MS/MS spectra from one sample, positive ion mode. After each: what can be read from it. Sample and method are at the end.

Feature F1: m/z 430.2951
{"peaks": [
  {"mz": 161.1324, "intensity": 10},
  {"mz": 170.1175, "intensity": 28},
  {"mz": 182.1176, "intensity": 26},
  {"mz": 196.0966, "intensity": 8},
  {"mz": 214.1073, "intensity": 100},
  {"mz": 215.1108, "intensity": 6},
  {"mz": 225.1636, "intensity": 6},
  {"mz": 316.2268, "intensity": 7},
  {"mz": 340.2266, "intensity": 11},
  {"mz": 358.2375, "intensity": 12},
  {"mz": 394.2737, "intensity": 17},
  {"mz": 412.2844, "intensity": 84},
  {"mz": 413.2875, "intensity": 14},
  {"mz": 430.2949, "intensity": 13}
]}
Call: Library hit: CCC(C)c1c(O)c(C(=O)C2C3C(C)CC(C)CC3C=CC2C2(C)OC2C)c(O)n1C; C26H39NO4; [M+H]+. Stereochemistry is not determined. RT = 669 s

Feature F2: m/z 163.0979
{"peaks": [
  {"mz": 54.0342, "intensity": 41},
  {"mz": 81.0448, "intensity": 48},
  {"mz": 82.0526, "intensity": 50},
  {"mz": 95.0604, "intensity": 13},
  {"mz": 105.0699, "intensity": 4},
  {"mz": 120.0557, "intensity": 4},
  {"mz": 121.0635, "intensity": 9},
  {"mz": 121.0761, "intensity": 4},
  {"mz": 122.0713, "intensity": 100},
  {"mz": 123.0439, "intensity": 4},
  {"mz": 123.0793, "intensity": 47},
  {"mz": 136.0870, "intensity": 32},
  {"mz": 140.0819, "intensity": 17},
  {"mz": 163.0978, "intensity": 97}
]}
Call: Composition C8H11N4+; not identified further. RT = 669 s

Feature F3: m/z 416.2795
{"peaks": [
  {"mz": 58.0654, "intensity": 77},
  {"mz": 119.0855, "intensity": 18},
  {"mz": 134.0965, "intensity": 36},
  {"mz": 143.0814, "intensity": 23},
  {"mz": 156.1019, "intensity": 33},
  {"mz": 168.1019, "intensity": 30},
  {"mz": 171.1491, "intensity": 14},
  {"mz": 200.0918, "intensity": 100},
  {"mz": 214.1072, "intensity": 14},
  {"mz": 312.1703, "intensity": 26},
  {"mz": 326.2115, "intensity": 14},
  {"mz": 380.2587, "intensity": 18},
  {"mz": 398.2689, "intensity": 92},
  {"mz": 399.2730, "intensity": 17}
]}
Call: Likely formula C25H37NO4 ([M+H]+, ion C25H38NO4+). RT = 669 s.
Structure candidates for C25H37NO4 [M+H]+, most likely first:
  CC1CC(C)C2C(C=CC(C3(C)OC3C)C2C(=O)C2=C(O)C(C(C)C)N(C)C2=O)C1, p=0.27
  something else, p=0.73

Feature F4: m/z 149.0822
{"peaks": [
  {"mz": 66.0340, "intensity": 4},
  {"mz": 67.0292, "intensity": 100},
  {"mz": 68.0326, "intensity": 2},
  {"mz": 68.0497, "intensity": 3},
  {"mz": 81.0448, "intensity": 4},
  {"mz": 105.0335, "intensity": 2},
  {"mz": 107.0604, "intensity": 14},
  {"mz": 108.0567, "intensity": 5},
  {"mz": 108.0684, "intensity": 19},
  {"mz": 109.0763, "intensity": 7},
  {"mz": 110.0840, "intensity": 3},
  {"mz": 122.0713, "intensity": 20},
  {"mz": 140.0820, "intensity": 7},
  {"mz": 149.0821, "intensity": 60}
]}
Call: Composition C7H9N4+; not identified further. RT = 670 s

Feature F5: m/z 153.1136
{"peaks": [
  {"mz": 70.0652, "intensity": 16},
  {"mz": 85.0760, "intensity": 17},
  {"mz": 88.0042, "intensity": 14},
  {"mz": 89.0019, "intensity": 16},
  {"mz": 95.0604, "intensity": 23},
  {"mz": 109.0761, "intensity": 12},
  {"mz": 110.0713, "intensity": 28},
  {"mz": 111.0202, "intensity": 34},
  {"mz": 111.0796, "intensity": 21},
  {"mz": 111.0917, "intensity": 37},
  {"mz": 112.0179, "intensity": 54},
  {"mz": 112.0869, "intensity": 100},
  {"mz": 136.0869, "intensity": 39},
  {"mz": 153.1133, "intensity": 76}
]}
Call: Composition C7H13N4+; not identified further. RT = 670 s

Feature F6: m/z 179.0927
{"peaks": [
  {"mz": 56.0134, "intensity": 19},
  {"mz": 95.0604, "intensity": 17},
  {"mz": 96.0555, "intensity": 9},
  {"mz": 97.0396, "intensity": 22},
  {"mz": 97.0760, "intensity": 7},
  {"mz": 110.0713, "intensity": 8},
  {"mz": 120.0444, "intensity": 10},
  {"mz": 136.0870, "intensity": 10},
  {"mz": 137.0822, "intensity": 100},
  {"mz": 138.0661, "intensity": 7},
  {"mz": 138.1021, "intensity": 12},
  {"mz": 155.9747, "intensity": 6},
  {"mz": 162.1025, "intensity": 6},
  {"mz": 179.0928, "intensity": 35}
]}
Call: Composition C8H11N4O+; not identified further. RT = 671 s

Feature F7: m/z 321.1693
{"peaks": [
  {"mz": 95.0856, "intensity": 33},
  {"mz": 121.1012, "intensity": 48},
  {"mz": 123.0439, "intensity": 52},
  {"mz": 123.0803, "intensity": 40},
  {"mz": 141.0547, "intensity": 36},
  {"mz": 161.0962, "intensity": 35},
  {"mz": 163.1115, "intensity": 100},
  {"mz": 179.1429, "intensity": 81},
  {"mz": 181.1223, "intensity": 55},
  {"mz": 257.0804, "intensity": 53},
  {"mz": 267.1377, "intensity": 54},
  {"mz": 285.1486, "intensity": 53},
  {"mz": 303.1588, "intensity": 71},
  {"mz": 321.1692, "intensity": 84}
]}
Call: Likely formula C18H24O5 ([M+H]+, ion C18H25O5+). RT = 671 s

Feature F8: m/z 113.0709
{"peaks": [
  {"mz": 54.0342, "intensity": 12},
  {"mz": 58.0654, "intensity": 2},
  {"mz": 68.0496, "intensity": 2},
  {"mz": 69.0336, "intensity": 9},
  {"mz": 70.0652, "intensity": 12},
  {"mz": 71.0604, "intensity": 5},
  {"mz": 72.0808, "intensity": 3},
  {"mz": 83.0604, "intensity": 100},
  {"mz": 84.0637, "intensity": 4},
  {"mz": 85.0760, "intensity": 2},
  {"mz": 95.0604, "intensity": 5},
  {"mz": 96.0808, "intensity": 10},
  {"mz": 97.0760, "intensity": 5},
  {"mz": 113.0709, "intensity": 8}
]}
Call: Composition C5H9N2O+; not identified further. RT = 672 s

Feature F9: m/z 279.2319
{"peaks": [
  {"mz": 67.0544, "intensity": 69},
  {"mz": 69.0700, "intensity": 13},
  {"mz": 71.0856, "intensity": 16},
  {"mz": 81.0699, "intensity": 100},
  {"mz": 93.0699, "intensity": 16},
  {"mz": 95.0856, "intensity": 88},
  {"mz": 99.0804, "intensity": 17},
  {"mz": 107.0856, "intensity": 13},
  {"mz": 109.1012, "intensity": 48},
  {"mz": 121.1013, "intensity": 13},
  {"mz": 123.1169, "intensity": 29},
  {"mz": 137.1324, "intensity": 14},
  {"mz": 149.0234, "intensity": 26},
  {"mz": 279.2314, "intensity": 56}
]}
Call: Composition C18H31O2+; not identified further. Likely class: Fatty Acyls. Possibly formed in the source. RT = 672 s

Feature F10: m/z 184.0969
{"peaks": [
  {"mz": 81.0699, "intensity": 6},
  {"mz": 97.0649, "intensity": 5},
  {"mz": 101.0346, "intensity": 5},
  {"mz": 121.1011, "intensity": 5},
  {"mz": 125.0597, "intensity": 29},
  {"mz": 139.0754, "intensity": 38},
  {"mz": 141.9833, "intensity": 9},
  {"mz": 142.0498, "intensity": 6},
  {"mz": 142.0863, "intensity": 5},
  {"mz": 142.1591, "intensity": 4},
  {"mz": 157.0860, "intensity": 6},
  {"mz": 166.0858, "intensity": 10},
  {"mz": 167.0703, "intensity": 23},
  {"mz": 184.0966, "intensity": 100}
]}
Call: Composition C9H14NO3+; not identified further. RT = 672 s.
Structure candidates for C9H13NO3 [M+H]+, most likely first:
  3-Aipta, CC(=O)C1=C(O)C(C(C)C)NC1=O, p=0.10
  something else, p=0.90

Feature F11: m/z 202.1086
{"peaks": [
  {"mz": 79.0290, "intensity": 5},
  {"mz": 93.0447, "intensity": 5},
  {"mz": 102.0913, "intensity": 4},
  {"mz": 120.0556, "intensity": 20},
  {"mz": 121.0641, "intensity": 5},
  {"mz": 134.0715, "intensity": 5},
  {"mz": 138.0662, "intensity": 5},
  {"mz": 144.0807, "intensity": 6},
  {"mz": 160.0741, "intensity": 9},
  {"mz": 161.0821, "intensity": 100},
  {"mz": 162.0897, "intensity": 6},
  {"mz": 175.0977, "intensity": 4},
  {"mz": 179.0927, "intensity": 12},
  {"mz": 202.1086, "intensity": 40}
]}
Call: Composition C10H12N5+; not identified further. RT = 673 s

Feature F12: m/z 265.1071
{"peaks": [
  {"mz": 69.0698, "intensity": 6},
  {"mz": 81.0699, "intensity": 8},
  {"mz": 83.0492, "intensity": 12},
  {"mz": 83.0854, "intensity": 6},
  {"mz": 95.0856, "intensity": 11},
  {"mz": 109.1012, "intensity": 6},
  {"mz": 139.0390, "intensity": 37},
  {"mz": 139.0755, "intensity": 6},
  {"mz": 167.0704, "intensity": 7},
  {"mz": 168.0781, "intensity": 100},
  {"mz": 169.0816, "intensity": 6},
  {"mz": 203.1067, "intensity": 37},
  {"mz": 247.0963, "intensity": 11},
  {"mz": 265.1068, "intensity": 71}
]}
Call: Composition C14H17O5+; not identified further. RT = 673 s

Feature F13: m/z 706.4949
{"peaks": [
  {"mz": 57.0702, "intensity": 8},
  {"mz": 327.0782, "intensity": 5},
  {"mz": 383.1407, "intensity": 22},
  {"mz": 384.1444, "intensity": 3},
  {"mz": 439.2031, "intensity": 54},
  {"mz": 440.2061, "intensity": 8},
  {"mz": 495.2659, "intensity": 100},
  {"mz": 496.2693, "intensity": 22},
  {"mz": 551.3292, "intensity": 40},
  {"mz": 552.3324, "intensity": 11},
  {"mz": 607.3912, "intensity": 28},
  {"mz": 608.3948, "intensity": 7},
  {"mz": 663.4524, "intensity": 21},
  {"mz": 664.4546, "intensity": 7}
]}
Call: No annotation. RT = 674 s

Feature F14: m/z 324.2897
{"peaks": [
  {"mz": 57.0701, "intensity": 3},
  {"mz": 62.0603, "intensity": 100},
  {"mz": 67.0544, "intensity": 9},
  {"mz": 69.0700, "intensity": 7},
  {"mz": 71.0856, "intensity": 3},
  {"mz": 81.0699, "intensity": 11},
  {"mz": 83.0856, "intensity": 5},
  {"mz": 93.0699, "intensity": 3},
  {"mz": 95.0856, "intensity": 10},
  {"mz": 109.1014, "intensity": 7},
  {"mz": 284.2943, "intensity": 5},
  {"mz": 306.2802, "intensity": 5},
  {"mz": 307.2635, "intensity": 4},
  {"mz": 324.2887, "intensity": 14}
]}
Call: Lipid NAE 18:2 (C20H37NO2, [M+H]+); chains and positions are not fixed. RT = 674 s

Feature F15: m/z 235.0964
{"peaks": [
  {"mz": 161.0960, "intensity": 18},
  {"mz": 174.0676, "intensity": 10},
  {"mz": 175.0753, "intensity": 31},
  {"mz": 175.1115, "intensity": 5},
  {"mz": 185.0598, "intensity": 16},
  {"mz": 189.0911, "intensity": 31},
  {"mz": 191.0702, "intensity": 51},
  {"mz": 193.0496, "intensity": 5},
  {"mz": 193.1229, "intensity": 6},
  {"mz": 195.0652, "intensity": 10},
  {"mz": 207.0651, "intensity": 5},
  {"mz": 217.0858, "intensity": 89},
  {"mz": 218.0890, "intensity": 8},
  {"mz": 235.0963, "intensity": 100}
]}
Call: Likely formula C13H14O4 ([M+H]+, ion C13H15O4+). RT = 674 s

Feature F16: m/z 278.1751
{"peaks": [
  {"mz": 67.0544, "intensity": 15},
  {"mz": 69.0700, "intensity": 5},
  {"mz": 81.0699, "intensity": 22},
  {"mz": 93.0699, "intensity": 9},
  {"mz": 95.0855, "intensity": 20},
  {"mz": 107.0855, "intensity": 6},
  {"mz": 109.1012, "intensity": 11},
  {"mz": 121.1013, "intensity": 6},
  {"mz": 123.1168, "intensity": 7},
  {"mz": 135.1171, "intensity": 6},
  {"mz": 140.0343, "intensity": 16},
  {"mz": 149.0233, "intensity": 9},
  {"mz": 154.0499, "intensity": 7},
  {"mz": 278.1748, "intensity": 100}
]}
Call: Likely formula C16H23NO3 ([M+H]+, ion C16H24NO3+). RT = 674 s.
Structure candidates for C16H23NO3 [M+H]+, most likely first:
  Cordypyridone B, C=CC1(C)CC(C)CC(C)C1c1c(O)ccn(O)c1=O, p=0.18
  CC1CC(C)C2c3c(ccn(O)c3=O)OC(C)C2(C)C1, p=0.08
  Asperpyridone A, COn1ccc2c(c1=O)C1C(C)CC(C)CC1C(C)O2, p=0.04
  Hypocrellutin A, CC1CC(C)C2c3c(ccn(O)c3=O)OC(C)(C1)C2C, p=0.04
  Methyl pyridoxatin, C=CC1CC(C)CC(C)C1c1c(O)ccn(OC)c1=O, p=0.03
  something else, p=0.63

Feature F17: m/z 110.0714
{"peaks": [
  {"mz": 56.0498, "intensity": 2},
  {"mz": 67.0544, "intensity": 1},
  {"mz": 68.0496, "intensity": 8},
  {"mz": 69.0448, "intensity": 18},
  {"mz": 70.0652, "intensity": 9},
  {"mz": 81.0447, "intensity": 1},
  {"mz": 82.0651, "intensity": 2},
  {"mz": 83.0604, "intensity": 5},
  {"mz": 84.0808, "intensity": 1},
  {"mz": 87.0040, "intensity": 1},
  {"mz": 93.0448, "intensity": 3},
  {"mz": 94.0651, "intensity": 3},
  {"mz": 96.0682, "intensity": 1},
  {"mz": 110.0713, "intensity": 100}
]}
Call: Composition C5H8N3+; not identified further. RT = 675 s

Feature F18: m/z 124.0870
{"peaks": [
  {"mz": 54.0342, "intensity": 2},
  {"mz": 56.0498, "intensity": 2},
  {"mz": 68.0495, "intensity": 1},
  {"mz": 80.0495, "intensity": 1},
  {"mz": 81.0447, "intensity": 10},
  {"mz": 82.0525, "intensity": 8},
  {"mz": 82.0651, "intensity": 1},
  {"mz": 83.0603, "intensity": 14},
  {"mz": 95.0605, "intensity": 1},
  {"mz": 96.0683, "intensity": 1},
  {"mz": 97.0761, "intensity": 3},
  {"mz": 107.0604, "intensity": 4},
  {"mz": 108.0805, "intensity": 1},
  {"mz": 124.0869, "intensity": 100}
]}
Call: Composition C6H10N3+; not identified further. RT = 676 s

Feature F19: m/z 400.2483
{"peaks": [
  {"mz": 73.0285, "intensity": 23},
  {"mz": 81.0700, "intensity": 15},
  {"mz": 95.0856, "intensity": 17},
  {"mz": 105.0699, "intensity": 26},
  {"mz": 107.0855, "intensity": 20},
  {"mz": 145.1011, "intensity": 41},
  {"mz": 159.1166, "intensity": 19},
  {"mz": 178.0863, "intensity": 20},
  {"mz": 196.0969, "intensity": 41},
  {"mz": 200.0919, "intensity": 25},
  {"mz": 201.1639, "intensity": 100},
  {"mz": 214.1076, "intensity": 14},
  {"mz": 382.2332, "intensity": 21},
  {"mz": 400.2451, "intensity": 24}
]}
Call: Likely formula C24H33NO4 ([M+H]+, ion C24H34NO4+). RT = 676 s.
Structure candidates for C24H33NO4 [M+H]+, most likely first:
  CC=CC=CC1C=CC2CC(C)CCC2C1(C)C(=O)C1C(=O)NC(C(C)O)C1=O, p=0.17
  CC=CC=CC1C=CC2CC(C)CCC2C1(C)C(=O)C1=C(O)C(CO)N(C)C1=O (in silico), p=0.07
  something else, p=0.76

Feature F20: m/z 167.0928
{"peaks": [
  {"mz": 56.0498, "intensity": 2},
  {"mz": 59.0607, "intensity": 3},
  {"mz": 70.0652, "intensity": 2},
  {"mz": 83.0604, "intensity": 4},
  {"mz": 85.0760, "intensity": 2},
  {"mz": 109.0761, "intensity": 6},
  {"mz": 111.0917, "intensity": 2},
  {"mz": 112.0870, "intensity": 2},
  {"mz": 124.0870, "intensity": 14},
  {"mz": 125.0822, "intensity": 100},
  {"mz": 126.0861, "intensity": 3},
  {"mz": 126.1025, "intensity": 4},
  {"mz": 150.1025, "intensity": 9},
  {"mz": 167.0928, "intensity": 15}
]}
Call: Likely formula C7H10N4O ([M+H]+, ion C7H11N4O+). Likely class: Organonitrogen compounds. RT = 677 s.
Structure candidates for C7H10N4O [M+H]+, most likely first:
  CC(=O)Nc1nc(C)nc(C)n1 (in silico), p=0.06
  CC(=O)Nc1nnc(C)c(C)n1 (in silico), p=0.05
  N-[6-(methylamino)pyrimidin-4-yl]acetamide, CNc1cc(NC(C)=O)ncn1, p=0.04
  something else, p=0.85

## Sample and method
Acquired on: Q Exactive
Study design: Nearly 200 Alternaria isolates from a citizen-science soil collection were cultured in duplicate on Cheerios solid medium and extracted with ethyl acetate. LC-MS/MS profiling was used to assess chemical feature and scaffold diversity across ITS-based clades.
Run type: blank
Method: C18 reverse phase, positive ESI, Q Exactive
Dataset: Chemical and Genetic Fungal Diversity
